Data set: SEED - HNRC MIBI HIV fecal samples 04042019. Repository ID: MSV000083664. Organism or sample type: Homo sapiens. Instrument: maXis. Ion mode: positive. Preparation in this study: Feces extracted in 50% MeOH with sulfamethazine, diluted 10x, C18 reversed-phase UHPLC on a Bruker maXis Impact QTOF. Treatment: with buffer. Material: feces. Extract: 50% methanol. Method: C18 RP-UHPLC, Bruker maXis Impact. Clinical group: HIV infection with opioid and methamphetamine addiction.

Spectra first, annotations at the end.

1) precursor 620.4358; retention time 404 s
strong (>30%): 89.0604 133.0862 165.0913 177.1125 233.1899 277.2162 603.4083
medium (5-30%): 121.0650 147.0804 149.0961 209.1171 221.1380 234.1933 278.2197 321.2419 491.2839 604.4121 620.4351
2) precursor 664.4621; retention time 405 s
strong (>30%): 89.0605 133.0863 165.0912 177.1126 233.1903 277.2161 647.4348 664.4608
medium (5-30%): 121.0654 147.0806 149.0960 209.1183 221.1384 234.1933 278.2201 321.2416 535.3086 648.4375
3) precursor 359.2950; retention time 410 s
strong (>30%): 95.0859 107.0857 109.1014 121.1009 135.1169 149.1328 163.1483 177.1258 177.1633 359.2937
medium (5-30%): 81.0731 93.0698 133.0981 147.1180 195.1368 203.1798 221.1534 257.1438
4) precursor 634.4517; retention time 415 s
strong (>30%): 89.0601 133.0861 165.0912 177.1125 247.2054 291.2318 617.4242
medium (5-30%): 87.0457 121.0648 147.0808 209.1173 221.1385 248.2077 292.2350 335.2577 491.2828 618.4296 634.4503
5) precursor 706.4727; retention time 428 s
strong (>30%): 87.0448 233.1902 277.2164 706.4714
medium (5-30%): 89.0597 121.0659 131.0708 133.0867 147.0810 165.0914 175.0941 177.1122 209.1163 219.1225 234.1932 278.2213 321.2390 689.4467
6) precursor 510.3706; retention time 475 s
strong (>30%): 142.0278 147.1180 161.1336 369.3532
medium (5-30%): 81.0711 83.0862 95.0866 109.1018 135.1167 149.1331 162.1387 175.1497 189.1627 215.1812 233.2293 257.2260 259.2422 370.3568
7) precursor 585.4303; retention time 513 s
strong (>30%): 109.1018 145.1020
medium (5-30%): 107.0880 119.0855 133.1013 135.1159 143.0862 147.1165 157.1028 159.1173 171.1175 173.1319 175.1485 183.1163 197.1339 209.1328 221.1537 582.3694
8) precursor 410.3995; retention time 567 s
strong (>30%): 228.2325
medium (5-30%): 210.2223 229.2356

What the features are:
1 (620.4358): C32H62NO10+; most likely C32H58O10 as [M+NH4]+. No structure assigned. Class: Benzene and substituted derivatives.
Peaks: m/z 89.0604 C4H9O2+; m/z 121.0650 C8H9O+; m/z 133.0862 C6H13O3+; m/z 147.0804 C10H11O+; m/z 149.0961 C10H13O+; m/z 165.0913 C10H13O2+; m/z 177.1125 C8H17O4+; m/z 209.1171 C12H17O3+; m/z 221.1380 C10H21O5+; m/z 233.1899 C16H25O+; m/z 277.2162 C18H29O2+; m/z 321.2419 C20H33O3+; m/z 491.2839 C24H43O10+; m/z 620.4351 C32H62NO10+ (precursor)
Possible structures for C32H58O10 [M+NH4]+ (probability): 44% Igepal CA, CC(C)(C)CC(C)(C)c1ccc(OCCOCCOCCOCCOCCOCCOCCOCCOCCO)cc1; 14% CCCCCCCCc1ccc(OCCOCCOCCOCCOCCOCCOCCOCCOCCO)cc1; 42% not listed
2 (664.4621): C34H66NO11+; most likely C34H62O11 as [M+NH4]+. No structure assigned.
Peaks: m/z 89.0605 C4H9O2+; m/z 121.0654 C8H9O+; m/z 133.0863 C6H13O3+; m/z 147.0806 C10H11O+; m/z 149.0960 C10H13O+; m/z 165.0912 C10H13O2+; m/z 177.1126 C8H17O4+; m/z 209.1183 C12H17O3+; m/z 221.1384 C10H21O5+; m/z 233.1903 C16H25O+; m/z 277.2161 C18H29O2+; m/z 664.4608 C34H66NO11+ (precursor)
Possible structures for C34H62O11 [M+NH4]+ (probability): 47% Oxtoxynol-10, CC(C)(C)CC(C)(C)c1ccc(OCCOCCOCCOCCOCCOCCOCCOCCOCCOCCO)cc1; 9% CCCCCCCCc1ccc(OCCOCCOCCOCCOCCOCCOCCOCCOCCOCCO)cc1; 3% CCCCCC(C)(C)c1ccc(OCCOCCOCCOCCOCCOCCOCCOCCOCCOCCO)cc1; 41% not listed
3 (359.2950): Ion formula C24H39O2+; adduct and structure open. Class: Steroids and steroid derivatives.
Peaks: m/z 93.0698 C7H9+; m/z 95.0859 C7H11+; m/z 107.0857 C8H11+; m/z 109.1014 C8H13+; m/z 121.1009 C9H13+; m/z 135.1169 C10H15+; m/z 147.1180 C11H15+; m/z 149.1328 C11H17+; m/z 163.1483 C12H19+; m/z 203.1798 C15H23+; m/z 221.1534 C14H21O2+; m/z 359.2937 C24H39O2+ (precursor)
4 (634.4517): Tentative: Nonoxynol-9 (C33H60O10, [M+NH4]+), CCCCCCCCCc1ccc(OCCOCCOCCOCCOCCOCCOCCOCCOCCO)cc1, or a close isomer. Compound class: Benzenoids > Phenol ethers.
Peaks: m/z 89.0601 C4H9O2+; m/z 121.0648 C8H9O+; m/z 133.0861 C6H13O3+; m/z 147.0808 C10H11O+; m/z 165.0912 C10H13O2+; m/z 177.1125 C8H17O4+; m/z 209.1173 C12H17O3+; m/z 221.1385 C10H21O5+; m/z 247.2054 C17H27O+; m/z 291.2318 C19H31O2+; m/z 335.2577 C21H35O3+; m/z 634.4503 C33H64NO10+ (precursor)
5 (706.4727): C36H68NO12+; most likely C36H64O12 as [M+NH4]+. No structure assigned.
Peaks: m/z 87.0448 C4H7O2+; m/z 89.0597 C4H9O2+; m/z 121.0659 C8H9O+; m/z 131.0708 C6H11O3+; m/z 133.0867 C6H13O3+; m/z 147.0810 C10H11O+; m/z 165.0914 C10H13O2+; m/z 177.1122 C8H17O4+; m/z 219.1225 C10H19O5+; m/z 233.1902 C16H25O+; m/z 277.2164 C18H29O2+; m/z 689.4467 C36H65O12+; m/z 706.4714 C36H68NO12+ (precursor)
Possible structures for C36H64O12 [M+NH4]+ (probability): 20% CCCCCCCCc1ccc(OCCOCCOCCOCCOCCOCCOCCOCCOCCOCCOC(C)=O)cc1; 13% CC(=O)OCCOCCOCCOCCOCCOCCOCCOCCOCCOCCOc1ccc(C(C)(C)CC(C)(C)C)cc1 (in silico); 67% not listed
6 (510.3706): C29H52NO4P, [M+H]+, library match (level 2). SMILES CC(C)CCCC(C)C1CCC2C3CC=C4CC(OP(=O)(O)OCCN)CCC4(C)C3CCC12C.
Peaks: m/z 83.0862 C6H11+; m/z 95.0866 C7H11+; m/z 109.1018 C8H13+; m/z 135.1167 C10H15+; m/z 147.1180 C11H15+; m/z 149.1331 C11H17+; m/z 161.1336 C12H17+; m/z 257.2260 C19H29+; m/z 259.2422 C19H31+; m/z 369.3532 C27H45+ (piece *C1CCC2(C)C(=CCC3C2CCC2(C)C(C(C)CCCC(C)C)CCC32)C1)
7 (585.4303): C40H57O3+; most likely C40H56O3 as [M+H]+. No structure assigned. Class: Prenol lipids.
Peaks: m/z 109.1018 C8H13+; m/z 119.0855 C9H11+; m/z 133.1013 C10H13+; m/z 143.0862 C11H11+; m/z 145.1020 C11H13+; m/z 147.1165 C11H15+; m/z 159.1173 C12H15+; m/z 171.1175 C13H15+; m/z 175.1485 C13H19+; m/z 197.1339 C15H17+; m/z 209.1328 C16H17+; m/z 221.1537 C14H21O2+
Possible structures for C40H56O3 [M+H]+ (probability): 7% Antheraxanthin, CC(C=CC=C(C)C=CC1=C(C)CC(O)CC1(C)C)=CC=CC=C(C)C=CC=C(C)C=CC12OC1(C)CC(O)CC2(C)C; 7% capsanthin, CC(C=CC=C(C)C=CC(=O)C1(C)CC(O)CC1(C)C)=CC=CC=C(C)C=CC=C(C)C=CC1=C(C)CC(O)CC1(C)C; 86% not listed
8 (410.3995): Ion formula C26H52NO2+; adduct and structure open. Class: Fatty Acyls.
Peaks: m/z 210.2223 C14H28N+; m/z 228.2325 C14H30NO+
